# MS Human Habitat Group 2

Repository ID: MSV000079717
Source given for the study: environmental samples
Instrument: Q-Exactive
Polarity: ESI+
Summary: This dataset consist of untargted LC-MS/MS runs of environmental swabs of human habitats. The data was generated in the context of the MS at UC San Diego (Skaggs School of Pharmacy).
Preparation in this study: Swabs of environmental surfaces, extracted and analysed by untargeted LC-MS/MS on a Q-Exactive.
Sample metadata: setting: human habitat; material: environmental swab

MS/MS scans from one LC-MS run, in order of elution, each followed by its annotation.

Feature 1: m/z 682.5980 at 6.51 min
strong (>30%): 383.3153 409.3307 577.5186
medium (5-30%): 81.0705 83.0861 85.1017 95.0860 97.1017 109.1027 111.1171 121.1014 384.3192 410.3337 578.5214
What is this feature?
Ion C41H80NO6+, likely [M+NH4]+ of C41H76O6; structure open.
Peak formulas, by exact mass: m/z 81.0705 C6H9+; m/z 83.0861 C6H11+; m/z 85.1017 C6H13+; m/z 95.0860 C7H11+; m/z 97.1017 C7H13+; m/z 111.1171 C8H15+; m/z 121.1014 C9H13+; m/z 383.3153 C23H43O4+; m/z 409.3307 C25H45O4+; m/z 577.5186 C37H69O4+ loss of C4H11NO2

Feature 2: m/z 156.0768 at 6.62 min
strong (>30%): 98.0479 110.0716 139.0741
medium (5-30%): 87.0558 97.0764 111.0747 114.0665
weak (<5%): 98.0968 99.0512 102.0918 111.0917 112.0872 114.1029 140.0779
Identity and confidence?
Ion C6H10N3O2+, likely [M+H]+ of C6H9N3O2; structure open.
Peak formulas, by exact mass: m/z 87.0558 C3H7N2O+ loss of C3H3NO; m/z 97.0764 C5H9N2+ loss of CHNO2; m/z 110.0716 C5H8N3+ loss of CH2O2; m/z 114.0665 C4H8N3O+ loss of C2H2O; m/z 139.0741 C6H9N3O+•

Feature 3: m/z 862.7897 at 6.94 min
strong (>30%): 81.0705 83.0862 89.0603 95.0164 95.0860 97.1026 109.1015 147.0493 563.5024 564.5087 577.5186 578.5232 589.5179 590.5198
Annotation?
Lipid: TG 51:2 (C54H100O6, [M+NH4]+).
Peak formulas, by exact mass: m/z 81.0705 C6H9+; m/z 83.0862 C6H11+; m/z 95.0860 C7H11+; m/z 109.1015 C8H13+; m/z 563.5024 C36H67O4+; m/z 577.5186 C37H69O4+; m/z 589.5179 C38H69O4+

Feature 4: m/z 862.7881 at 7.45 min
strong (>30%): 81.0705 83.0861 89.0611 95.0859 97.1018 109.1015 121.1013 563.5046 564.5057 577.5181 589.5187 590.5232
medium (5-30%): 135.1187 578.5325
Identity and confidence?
Level 3: TG 51:2 | C54H100O6 | [M+NH4]+. Only the total of carbons and double bonds is known.
Peak formulas, by exact mass: m/z 81.0705 C6H9+; m/z 83.0861 C6H11+; m/z 95.0859 C7H11+; m/z 97.1018 C7H13+; m/z 109.1015 C8H13+; m/z 121.1013 C9H13+; m/z 563.5046 C36H67O4+; m/z 577.5181 C37H69O4+; m/z 589.5187 C38H69O4+

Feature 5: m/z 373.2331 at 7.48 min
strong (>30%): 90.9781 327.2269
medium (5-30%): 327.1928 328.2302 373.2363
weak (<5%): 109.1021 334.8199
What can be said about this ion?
Unknown.

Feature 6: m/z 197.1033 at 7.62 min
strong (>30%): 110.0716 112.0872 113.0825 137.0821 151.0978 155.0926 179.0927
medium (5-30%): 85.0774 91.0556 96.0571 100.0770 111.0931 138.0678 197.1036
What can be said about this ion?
Ion C8H13N4O2+, likely [M+H]+ of C8H12N4O2; structure open.
Peak formulas, by exact mass: m/z 110.0716 C5H8N3+ loss of C3H5NO2; m/z 112.0872 C5H10N3+ loss of C3H3NO2; m/z 113.0825 C4H9N4+ loss of C4H4O2; m/z 137.0821 C6H9N4+ loss of C2H4O2; m/z 151.0978 C7H11N4+ loss of CH2O2; m/z 155.0926 C6H11N4O+ loss of C2H2O; m/z 179.0927 C8H11N4O+ loss of H2O; m/z 197.1036 C8H13N4O2+ precursor
